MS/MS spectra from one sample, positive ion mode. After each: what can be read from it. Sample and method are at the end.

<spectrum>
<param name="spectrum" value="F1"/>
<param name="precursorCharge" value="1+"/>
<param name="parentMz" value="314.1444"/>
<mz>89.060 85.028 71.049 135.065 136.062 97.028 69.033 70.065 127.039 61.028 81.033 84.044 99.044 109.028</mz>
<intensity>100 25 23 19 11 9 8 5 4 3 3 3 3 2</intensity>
<annotation>"C4H9O2+" "C4H5O2+" "C4H7O+" "C5H11O4+" "" "C5H5O2+" "C4H5O+" "" "" "" "" "" "" ""</annotation>
</spectrum>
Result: C11H24NO9+; most likely C11H20O9 as [M+NH4]+. No structure assigned. Estimated probability 0.99. CE 27.5.

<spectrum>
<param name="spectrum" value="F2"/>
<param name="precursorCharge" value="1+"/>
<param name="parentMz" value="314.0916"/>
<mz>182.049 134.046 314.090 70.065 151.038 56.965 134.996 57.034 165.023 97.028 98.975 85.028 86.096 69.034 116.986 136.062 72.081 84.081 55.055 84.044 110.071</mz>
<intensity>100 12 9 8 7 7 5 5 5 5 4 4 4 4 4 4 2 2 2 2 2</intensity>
<annotation>"C6H8N5S+" "C5H4N5+" "C11H16N5O4S+ (precursor)" "C4H8N+" "C8H7O3+" "" "" "C3H5O+" "C6H5N4S+" "C5H5O2+" "H3O4S+" "C4H5O2+" "C5H12N+" "C4H5O+" "" "" "" "" "" "" ""</annotation>
</spectrum>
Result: C11H16N5O4S+; most likely C11H15N5O4S as [M+H]+. No structure assigned. Estimated probability 0.96. CE 27.5.
Possible structures for C11H15N5O4S [M+H]+ (probability): 25% CSc1nc(N)c2ncn(C3OC(CO)C(O)C3O)c2n1; 3% CSc1nc(N)nc2c1ncn2C1OC(CO)C(O)C1O; 72% other

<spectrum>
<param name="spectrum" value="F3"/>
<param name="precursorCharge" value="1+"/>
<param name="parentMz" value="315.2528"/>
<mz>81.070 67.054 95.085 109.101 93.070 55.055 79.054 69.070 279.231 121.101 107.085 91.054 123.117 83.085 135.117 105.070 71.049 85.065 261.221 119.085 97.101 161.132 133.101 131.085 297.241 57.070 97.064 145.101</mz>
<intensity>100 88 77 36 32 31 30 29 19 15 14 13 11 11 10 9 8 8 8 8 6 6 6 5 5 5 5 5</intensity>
<annotation>"C6H9+" "C5H7+" "C7H11+" "C8H13+" "C7H9+" "C4H7+" "C6H7+" "C5H9+" "C18H31O2+ (loss of 2 H2O)" "C9H13+" "C8H11+" "C7H7+" "C9H15+" "C6H11+" "C10H15+" "C8H9+" "C4H7O+" "C5H9O+" "C18H29O+ (loss of 3 H2O)" "C9H11+" "C7H13+" "C12H17+" "C10H13+" "C10H11+" "" "C4H9+" "C6H9O+" "C11H13+"</annotation>
</spectrum>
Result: C18H35O4+; most likely C18H34O4 as [M+H]+. No structure assigned. Likely class: Fatty Acyls. Estimated probability 0.90. CE 27.5.

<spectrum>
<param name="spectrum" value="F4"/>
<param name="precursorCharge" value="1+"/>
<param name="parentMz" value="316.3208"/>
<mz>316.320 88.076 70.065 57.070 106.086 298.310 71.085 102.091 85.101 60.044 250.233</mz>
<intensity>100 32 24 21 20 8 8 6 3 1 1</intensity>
<annotation>"C19H42NO2+ (precursor)" "" "" "C4H9+" "" "C19H40NO+ (loss of H2O)" "C5H11+" "" "C6H13+" "" ""</annotation>
</spectrum>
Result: The ion is C19H42NO2+. Estimated probability 1.00. CE 27.5.

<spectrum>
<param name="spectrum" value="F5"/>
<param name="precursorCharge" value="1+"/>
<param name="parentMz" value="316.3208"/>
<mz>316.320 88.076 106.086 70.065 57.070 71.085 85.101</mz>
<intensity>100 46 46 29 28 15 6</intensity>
<annotation>"C19H42NO2+ (precursor)" "" "" "" "C4H9+" "C5H11+" "C6H13+"</annotation>
</spectrum>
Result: The ion is C19H42NO2+. Estimated probability 1.00. CE 27.5.

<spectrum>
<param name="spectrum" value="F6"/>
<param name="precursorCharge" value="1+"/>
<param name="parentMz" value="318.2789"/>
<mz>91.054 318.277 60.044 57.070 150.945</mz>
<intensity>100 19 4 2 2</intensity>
<annotation>"C7H7+" "C21H36NO+ (precursor)" "" "" ""</annotation>
</spectrum>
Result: The ion is C21H36NO+. Estimated probability 1.00. CE 27.5.

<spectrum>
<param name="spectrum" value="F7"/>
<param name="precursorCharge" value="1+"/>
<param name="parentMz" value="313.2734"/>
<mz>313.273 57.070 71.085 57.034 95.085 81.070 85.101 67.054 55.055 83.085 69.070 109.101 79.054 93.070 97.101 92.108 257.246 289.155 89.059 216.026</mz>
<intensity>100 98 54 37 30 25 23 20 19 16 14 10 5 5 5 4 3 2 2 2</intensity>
<annotation>"C19H37O3+ (precursor)" "C4H9+" "C5H11+" "C3H5O+" "C7H11+" "C6H9+" "C6H13+" "C5H7+" "C4H7+" "C6H11+" "C5H9+" "C8H13+" "C6H7+" "C7H9+" "C7H13+" "" "" "" "" ""</annotation>
</spectrum>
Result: The ion is C19H37O3+. Estimated probability 1.00. CE 27.5.

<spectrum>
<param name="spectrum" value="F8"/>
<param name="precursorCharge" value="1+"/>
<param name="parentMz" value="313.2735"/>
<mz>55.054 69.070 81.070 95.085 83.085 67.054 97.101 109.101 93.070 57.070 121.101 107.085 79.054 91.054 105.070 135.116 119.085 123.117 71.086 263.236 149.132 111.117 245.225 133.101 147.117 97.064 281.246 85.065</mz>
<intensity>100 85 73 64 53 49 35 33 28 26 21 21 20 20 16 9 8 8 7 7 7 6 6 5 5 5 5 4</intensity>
<annotation>"C4H7+" "C5H9+" "C6H9+" "C7H11+" "C6H11+" "C5H7+" "C7H13+" "C8H13+" "C7H9+" "C4H9+" "C9H13+" "C8H11+" "C6H7+" "C7H7+" "C8H9+" "C10H15+" "C9H11+" "C9H15+" "C5H11+" "C18H31O+ (loss of CH6O2)" "C11H17+" "C8H15+" "" "C10H13+" "C11H15+" "C6H9O+" "C18H33O2+ (loss of CH4O)" "C5H9O+"</annotation>
</spectrum>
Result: The ion is C19H37O3+. Likely class: Fatty Acyls. Estimated probability 1.00. CE 27.5.

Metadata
Study organism: Triticum aestivum
Instrument: Q Exactive
Project: Reference metabolome of Triticum aestivum, several tissues, redundant spectra removed
